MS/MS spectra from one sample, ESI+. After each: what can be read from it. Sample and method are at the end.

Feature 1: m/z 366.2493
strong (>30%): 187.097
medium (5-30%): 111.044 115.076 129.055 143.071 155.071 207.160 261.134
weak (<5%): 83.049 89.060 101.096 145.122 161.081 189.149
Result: Likely formula C17H32O7 ([M+NH4]+, ion C17H36NO7+). Confidence 0.99. tR 9.4 min.
Peaks: 89.060: C4H9O2+ | 111.044: C6H7O2+ | 115.076: C6H11O2+ | 129.055: C6H9O3+ | 143.071: C7H11O3+ | 155.071: C8H11O3+ | 161.081: C7H13O4+ | 187.097: C9H15O4+ | 207.160: C10H23O4+
Chance of each structure for C17H32O7 [M+NH4]+: 0.15 CCCCOCCOCCOCCOC(=O)CCCCC(=O)OC (in silico) | 0.85 none of these

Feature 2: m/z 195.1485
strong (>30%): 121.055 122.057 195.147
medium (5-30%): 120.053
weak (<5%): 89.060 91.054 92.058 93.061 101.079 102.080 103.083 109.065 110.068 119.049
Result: Unassigned. tR 8.0 min.

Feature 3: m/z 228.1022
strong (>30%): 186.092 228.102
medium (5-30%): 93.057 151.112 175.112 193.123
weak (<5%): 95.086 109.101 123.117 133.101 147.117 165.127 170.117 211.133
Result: Likely formula C14H13NO2 ([M+H]+, ion C14H14NO2+). Confidence 0.95. tR 7.0 min.
Peaks: 93.057: C6H7N+• | 186.092: C12H12NO+ | 228.102: C14H14NO2+ (precursor)
Chance of each structure for C14H13NO2 [M+H]+: 0.34 N-(4-phenoxyphenyl)acetamide, CC(=O)Nc1ccc(Oc2ccccc2)cc1 | 0.04 N-(2-phenoxyphenyl)acetamide, CC(=O)Nc1ccccc1Oc1ccccc1 | 0.62 none of these

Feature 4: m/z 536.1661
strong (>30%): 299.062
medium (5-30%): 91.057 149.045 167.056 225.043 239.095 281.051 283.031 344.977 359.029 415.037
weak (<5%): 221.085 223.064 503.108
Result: Unassigned. tR 12.3 min.

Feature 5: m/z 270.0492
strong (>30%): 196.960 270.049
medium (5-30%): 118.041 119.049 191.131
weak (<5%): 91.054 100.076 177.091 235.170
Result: Likely formula C12H16BrNO ([M+H]+, ion C12H17BrNO+). Likely class: Benzene and substituted derivatives. Confidence 1.00. tR 8.5 min.
Peaks: 119.049: C8H7O+ | 191.131: C12H17NO+• | 196.960: C8H6BrO+ | 270.049: C12H17BrNO+ (precursor)
Chance of each structure for C12H16BrNO [M+H]+: 0.45 4-(bromomethyl)-N,N-diethylbenzamide, CCN(CC)C(=O)c1ccc(CBr)cc1 | 0.55 none of these

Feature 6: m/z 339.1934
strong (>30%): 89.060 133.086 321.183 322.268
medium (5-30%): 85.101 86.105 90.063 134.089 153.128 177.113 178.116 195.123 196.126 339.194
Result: Ion formula C20H28NaO3+; adduct and structure open. Another ion of the same compound would help confirm this. Confidence 0.98. tR 10.1 min.
Peaks: 85.101: C6H13+ | 153.128: C10H17O+ | 321.183: C20H26NaO2+ | 339.194: C20H28NaO3+ (precursor)

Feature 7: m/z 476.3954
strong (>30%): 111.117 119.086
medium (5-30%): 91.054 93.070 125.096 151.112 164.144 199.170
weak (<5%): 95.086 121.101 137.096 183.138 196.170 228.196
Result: Ion formula C26H54NO6+; adduct and structure open. Another ion of the same compound would help confirm this. Confidence 0.93. tR 11.4 min.
Peaks: 91.054: C7H7+ | 93.070: C7H9+ | 111.117: C8H15+ | 119.086: C9H11+ | 125.096: C8H13O+ | 151.112: C10H15O+ | 164.144: C11H18N+ | 196.170: C12H22NO+ | 199.170: C12H23O2+

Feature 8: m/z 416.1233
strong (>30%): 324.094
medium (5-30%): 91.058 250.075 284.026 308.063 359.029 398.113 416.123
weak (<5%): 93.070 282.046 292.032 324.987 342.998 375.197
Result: No confident match or formula. tR 9.1 min.

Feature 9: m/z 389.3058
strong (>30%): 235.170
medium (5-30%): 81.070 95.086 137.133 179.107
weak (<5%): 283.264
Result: Ion formula C25H41O3+; adduct and structure open. Confidence 0.99. tR 11.5 min.
Peaks: 81.070: C6H9+ | 95.086: C7H11+ | 137.133: C10H17+ | 179.107: C11H15O2+ | 235.170: C15H23O2+

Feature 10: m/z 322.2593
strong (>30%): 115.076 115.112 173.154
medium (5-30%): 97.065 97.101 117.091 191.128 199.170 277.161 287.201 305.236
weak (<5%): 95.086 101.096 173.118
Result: Likely formula C16H32O5 ([M+NH4]+, ion C16H36NO5+). Confidence 0.90. tR 9.6 min.
Peaks: 95.086: C7H11+ | 97.065: C6H9O+ | 97.101: C7H13+ | 101.096: C6H13O+ | 115.076: C6H11O2+ | 115.112: C7H15O+ | 117.091: C6H13O2+ | 173.118: C9H17O3+ | 173.154: C10H21O2+ | 191.128: C9H19O4+

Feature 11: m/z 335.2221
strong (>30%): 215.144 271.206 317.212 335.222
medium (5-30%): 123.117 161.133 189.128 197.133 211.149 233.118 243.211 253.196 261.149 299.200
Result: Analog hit: 7-oxo-13-epi-pimara-8,15-dien-18-oic acid | C=CC1(C)CCC2=C(C1)C(=O)CC1C(C)(C(=O)O)CCCC21C | [M+H]+ | delta +18.0106 | +H2O. That gives C20H31O4+. Most simply water added: a hydrated form, or a less dehydrated ion of the same compound, position undetermined. The scaffold is a hypothesis. tR 7.6 min.
Peaks: 123.117: C9H15+ | 161.133: C12H17+ | 189.128: C13H17O+ | 215.144: C15H19O+ | 233.118: C14H17O3+ | 243.211: C18H27+ | 253.196: C19H25+ | 261.149: C16H21O3+ | 271.206: C19H27O+ | 299.200: C20H27O2+ | 317.212: C20H29O3+ | 335.222: C20H31O4+ (precursor)

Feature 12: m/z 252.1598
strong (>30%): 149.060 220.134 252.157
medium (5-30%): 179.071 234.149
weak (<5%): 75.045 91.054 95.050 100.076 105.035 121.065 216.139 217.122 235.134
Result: No confident match or formula. tR 7.4 min.

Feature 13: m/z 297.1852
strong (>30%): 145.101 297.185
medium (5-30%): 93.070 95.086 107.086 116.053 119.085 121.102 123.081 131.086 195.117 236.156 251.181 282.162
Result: Ion formula C20H25O2+; adduct and structure open. Likely class: Prenol lipids. Confidence 1.00. tR 8.1 min.
Peaks: 93.070: C7H9+ | 95.086: C7H11+ | 107.086: C8H11+ | 119.085: C9H11+ | 121.102: C9H13+ | 123.081: C8H11O+ | 131.086: C10H11+ | 145.101: C11H13+ | 195.117: C15H15+ | 236.156: C18H20+• | 251.181: C19H23+ | 282.162: C19H22O2+• | 297.185: C20H25O2+ (precursor)

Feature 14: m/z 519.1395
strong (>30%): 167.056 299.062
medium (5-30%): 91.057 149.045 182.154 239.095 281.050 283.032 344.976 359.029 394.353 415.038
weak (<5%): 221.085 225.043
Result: Unassigned. tR 12.4 min.

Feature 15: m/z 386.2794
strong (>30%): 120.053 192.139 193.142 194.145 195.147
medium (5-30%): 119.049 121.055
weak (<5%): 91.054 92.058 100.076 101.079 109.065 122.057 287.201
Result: No confident match or formula. tR 8.0 min.

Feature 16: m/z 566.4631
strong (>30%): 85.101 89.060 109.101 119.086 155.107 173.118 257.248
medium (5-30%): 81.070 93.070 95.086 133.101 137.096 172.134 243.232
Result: Likely formula C30H60O8 ([M+NH4]+, ion C30H64NO8+). Confidence 0.97. tR 11.5 min.
Peaks: 81.070: C6H9+ | 85.101: C6H13+ | 93.070: C7H9+ | 95.086: C7H11+ | 109.101: C8H13+ | 119.086: C9H11+ | 133.101: C10H13+ | 137.096: C9H13O+ | 155.107: C9H15O2+ | 172.134: C9H18NO2+ | 173.118: C9H17O3+ | 243.232: C15H31O2+ | 257.248: C16H33O2+

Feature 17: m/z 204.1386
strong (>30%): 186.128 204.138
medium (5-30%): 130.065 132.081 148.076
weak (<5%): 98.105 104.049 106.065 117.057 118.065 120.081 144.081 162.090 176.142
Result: Likely formula C13H17NO ([M+H]+, ion C13H18NO+). Confidence 0.73. tR 8.6 min.
Peaks: 106.065: C7H8N+ | 120.081: C8H10N+ | 130.065: C9H8N+ | 132.081: C9H10N+ | 148.076: C9H10NO+ | 186.128: C13H16N+ | 204.138: C13H18NO+ (precursor)

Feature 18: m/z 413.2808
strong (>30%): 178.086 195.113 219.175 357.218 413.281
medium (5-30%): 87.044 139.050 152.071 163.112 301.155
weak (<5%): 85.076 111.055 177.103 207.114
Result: Likely formula C25H36N2O3 ([M+H]+, ion C25H37N2O3+). Confidence 0.96. tR 7.8 min.
Peaks: 85.076: C4H9N2+ | 87.044: C4H7O2+ | 111.055: C5H7N2O+ | 139.050: C6H7N2O2+ | 152.071: C8H10NO2+ | 163.112: C11H15O+ | 178.086: C10H12NO2+ | 195.113: C10H15N2O2+ | 219.175: C15H23O+ | 301.155: C17H21N2O3+ | 357.218: C21H29N2O3+ | 413.281: C25H37N2O3+ (precursor)

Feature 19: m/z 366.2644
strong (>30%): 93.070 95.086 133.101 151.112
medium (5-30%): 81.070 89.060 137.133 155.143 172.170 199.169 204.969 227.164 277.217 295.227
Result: Ion formula C21H36NO4+; adduct and structure open. Confidence 1.00. tR 10.2 min.
Peaks: 81.070: C6H9+ | 93.070: C7H9+ | 95.086: C7H11+ | 133.101: C10H13+ | 137.133: C10H17+ | 151.112: C10H15O+ | 155.143: C10H19O+ | 172.170: C10H22NO+ | 199.169: C12H23O2+ | 227.164: C13H23O3+ | 277.217: C18H29O2+ | 295.227: C18H31O3+

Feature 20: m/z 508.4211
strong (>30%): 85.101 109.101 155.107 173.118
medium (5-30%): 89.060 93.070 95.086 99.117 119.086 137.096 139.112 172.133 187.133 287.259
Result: Ion formula C27H58NO7+; adduct and structure open. Confidence 0.96. tR 11.3 min.
Peaks: 85.101: C6H13+ | 93.070: C7H9+ | 95.086: C7H11+ | 99.117: C7H15+ | 109.101: C8H13+ | 119.086: C9H11+ | 137.096: C9H13O+ | 139.112: C9H15O+ | 155.107: C9H15O2+ | 172.133: C9H18NO2+ | 173.118: C9H17O3+ | 187.133: C10H19O3+ | 287.259: C17H35O3+

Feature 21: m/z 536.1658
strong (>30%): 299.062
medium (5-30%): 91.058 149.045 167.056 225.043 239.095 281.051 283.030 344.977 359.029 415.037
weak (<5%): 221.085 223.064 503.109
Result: No annotation. tR 12.5 min.

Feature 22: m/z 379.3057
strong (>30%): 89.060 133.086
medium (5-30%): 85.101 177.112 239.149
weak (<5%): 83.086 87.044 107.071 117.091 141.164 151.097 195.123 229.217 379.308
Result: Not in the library, but it fragments like Laureth-5 (CCCCCCCCCCCCOCCOCCOCCOCCOCCO) offset by -28.0313 = -C2H4. That gives C20H42O6 ([M+H]+). Suggests C2H4 fewer (chain two carbons shorter). The link is tentative. tR 10.4 min.
Peaks: 83.086: C6H11+ | 85.101: C6H13+ | 89.060: C4H9O2+ | 117.091: C6H13O2+ | 133.086: C6H13O3+ | 141.164: C10H21+ | 151.097: C6H15O4+ | 177.112: C8H17O4+ | 195.123: C8H19O5+ | 239.149: C10H23O6+ | 379.308: C20H43O6+ (precursor)

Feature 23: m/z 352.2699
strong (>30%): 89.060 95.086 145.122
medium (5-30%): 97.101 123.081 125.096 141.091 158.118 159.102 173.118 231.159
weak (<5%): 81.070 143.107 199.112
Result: Likely formula C17H34O6 ([M+NH4]+, ion C17H38NO6+). Confidence 0.99. tR 9.2 min.
Peaks: 81.070: C6H9+ | 89.060: C4H9O2+ | 95.086: C7H11+ | 97.101: C7H13+ | 123.081: C8H11O+ | 125.096: C8H13O+ | 141.091: C8H13O2+ | 143.107: C8H15O2+ | 145.122: C8H17O2+ | 158.118: C8H16NO2+ | 159.102: C8H15O3+ | 173.118: C9H17O3+

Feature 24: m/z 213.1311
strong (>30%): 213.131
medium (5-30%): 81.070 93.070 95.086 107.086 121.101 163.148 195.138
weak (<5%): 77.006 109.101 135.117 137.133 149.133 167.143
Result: Ion formula C12H21OS+; adduct and structure open. Confidence 0.99. tR 7.8 min.
Peaks: 77.006: C2H5OS+ | 81.070: C6H9+ | 93.070: C7H9+ | 95.086: C7H11+ | 107.086: C8H11+ | 109.101: C8H13+ | 121.101: C9H13+ | 135.117: C10H15+ | 137.133: C10H17+ | 149.133: C11H17+ | 163.148: C12H19+ | 167.143: C11H19O+ | 213.131: C12H21OS+ (precursor)

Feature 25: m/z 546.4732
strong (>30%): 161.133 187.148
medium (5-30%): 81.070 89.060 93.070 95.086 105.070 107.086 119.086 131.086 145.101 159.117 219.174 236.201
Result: Formula C31H60O6 ([M+NH4]+), rings plus double bonds: 2. No structure assigned. tR 12.9 min.
Peaks: 81.070: C6H9+ | 93.070: C7H9+ | 95.086: C7H11+ | 105.070: C8H9+ | 107.086: C8H11+ | 119.086: C9H11+ | 131.086: C10H11+ | 145.101: C11H13+ | 159.117: C12H15+ | 161.133: C12H17+ | 187.148: C14H19+ | 219.174: C15H23O+ | 236.201: C15H26NO+

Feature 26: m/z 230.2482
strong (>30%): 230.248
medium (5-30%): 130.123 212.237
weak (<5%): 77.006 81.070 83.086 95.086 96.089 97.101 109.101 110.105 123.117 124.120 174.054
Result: Ion formula C14H32NO+; adduct and structure open. Confidence 1.00. tR 9.2 min.
Peaks: 81.070: C6H9+ | 83.086: C6H11+ | 95.086: C7H11+ | 97.101: C7H13+ | 109.101: C8H13+ | 123.117: C9H15+ | 130.123: C7H16NO+ | 212.237: C14H30N+ | 230.248: C14H32NO+ (precursor)

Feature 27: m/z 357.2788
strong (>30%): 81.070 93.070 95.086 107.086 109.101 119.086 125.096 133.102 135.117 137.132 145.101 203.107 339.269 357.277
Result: Ion formula C24H37O2+; adduct and structure open. Confidence 0.98. tR 11.4 min.
Peaks: 81.070: C6H9+ | 93.070: C7H9+ | 95.086: C7H11+ | 107.086: C8H11+ | 109.101: C8H13+ | 119.086: C9H11+ | 125.096: C8H13O+ | 133.102: C10H13+ | 135.117: C10H15+ | 137.132: C10H17+ | 145.101: C11H13+ | 203.107: C13H15O2+ | 339.269: C24H35O+ | 357.277: C24H37O2+ (precursor)

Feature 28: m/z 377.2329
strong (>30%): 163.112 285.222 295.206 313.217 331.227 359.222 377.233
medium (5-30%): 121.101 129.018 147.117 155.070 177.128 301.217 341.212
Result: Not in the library, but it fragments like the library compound (C=CC1(C)CC(O)C2(CCC3C(C)(C(=O)O)CCCC3(C)C2=O)C1) offset by +42.0106 = +C2H2O. Likely C22H32O5, observed as [M+H]+. The formula is firmer than the structure. tR 9.3 min.
Peaks: 121.101: C9H13+ | 147.117: C11H15+ | 163.112: C11H15O+ | 177.128: C12H17O+ | 285.222: C20H29O+ | 295.206: C21H27O+ | 313.217: C21H29O2+ | 331.227: C21H31O3+ | 341.212: C22H29O3+ | 359.222: C22H31O4+ | 377.233: C22H33O5+ (precursor)

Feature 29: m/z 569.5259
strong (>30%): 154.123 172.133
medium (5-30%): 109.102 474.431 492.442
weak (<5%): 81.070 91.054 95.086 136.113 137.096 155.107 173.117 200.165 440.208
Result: Best ion formula, uncertain: C34H69N2O4+. Confidence 0.63. tR 12.8 min.
Peaks: 109.102: C8H13+ | 154.123: C9H16NO+ | 172.133: C9H18NO2+ | 474.431: C31H56NO2+ | 492.442: C31H58NO3+

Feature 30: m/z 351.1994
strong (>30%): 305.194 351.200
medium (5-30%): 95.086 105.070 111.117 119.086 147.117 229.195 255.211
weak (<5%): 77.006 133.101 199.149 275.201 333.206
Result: Best ion formula, uncertain: C20H31O3S+. Confidence 0.72. tR 7.8 min.
Peaks: 77.006: C2H5OS+ | 95.086: C7H11+ | 105.070: C8H9+ | 111.117: C8H15+ | 119.086: C9H11+ | 133.101: C10H13+ | 147.117: C11H15+ | 199.149: C15H19+ | 229.195: C17H25+ | 255.211: C19H27+ | 275.201: C18H27O2+ | 305.194: C19H29OS+ | 351.200: C20H31O3S+ (precursor)

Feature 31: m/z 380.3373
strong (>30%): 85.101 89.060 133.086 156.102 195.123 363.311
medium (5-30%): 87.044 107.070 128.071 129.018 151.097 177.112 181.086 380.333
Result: Ion formula C20H46NO5+; adduct and structure open. Likely class: Organooxygen compounds. Confidence 1.00. tR 10.7 min.
Peaks: 85.101: C6H13+ | 87.044: C4H7O2+ | 107.070: C4H11O3+ | 151.097: C6H15O4+ | 156.102: C8H14NO2+ | 195.123: C8H19O5+ | 363.311: C20H43O5+

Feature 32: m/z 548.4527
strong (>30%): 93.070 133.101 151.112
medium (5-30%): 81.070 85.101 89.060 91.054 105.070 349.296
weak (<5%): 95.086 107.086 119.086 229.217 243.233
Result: Ion formula C30H62NO7+; adduct and structure open. Another ion of the same compound would help confirm this. Confidence 0.95. tR 11.5 min.
Peaks: 81.070: C6H9+ | 85.101: C6H13+ | 91.054: C7H7+ | 93.070: C7H9+ | 105.070: C8H9+ | 107.086: C8H11+ | 119.086: C9H11+ | 133.101: C10H13+ | 151.112: C10H15O+ | 243.233: C15H31O2+ | 349.296: C19H41O5+

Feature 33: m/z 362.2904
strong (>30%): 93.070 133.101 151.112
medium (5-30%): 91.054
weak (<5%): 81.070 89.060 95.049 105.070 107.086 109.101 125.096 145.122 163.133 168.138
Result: Likely formula C19H36O5 ([M+NH4]+, ion C19H40NO5+). Confidence 0.75. tR 10.1 min.
Peaks: 91.054: C7H7+ | 93.070: C7H9+ | 105.070: C8H9+ | 133.101: C10H13+ | 151.112: C10H15O+

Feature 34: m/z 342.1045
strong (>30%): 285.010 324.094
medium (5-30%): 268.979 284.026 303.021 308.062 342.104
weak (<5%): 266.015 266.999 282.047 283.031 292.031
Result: Unassigned. tR 7.6 min.

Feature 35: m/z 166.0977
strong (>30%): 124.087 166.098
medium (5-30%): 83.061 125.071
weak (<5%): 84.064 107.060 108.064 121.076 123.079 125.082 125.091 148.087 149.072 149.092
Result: Likely formula C8H11N3O ([M+H]+, ion C8H12N3O+). Likely class: Organonitrogen compounds. Confidence 0.98. tR 13.1 min.
Peaks: 83.061: C4H7N2+ | 124.087: C6H10N3+ | 125.071: C6H9N2O+ | 149.072: C8H9N2O+ | 166.098: C8H12N3O+ (precursor)
Chance of each structure for C8H11N3O [M+H]+: 0.05 N-(4,6-dimethylpyrimidin-2-yl)acetamide, CC(=O)Nc1nc(C)cc(C)n1 | 0.05 N-(2,5-dimethylpyrimidin-4-yl)acetamide, CC(=O)Nc1nc(C)ncc1C (in silico) | 0.90 none of these

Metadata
Source given for the study: environmental samples
Acquired on: Q Exactive
Preparation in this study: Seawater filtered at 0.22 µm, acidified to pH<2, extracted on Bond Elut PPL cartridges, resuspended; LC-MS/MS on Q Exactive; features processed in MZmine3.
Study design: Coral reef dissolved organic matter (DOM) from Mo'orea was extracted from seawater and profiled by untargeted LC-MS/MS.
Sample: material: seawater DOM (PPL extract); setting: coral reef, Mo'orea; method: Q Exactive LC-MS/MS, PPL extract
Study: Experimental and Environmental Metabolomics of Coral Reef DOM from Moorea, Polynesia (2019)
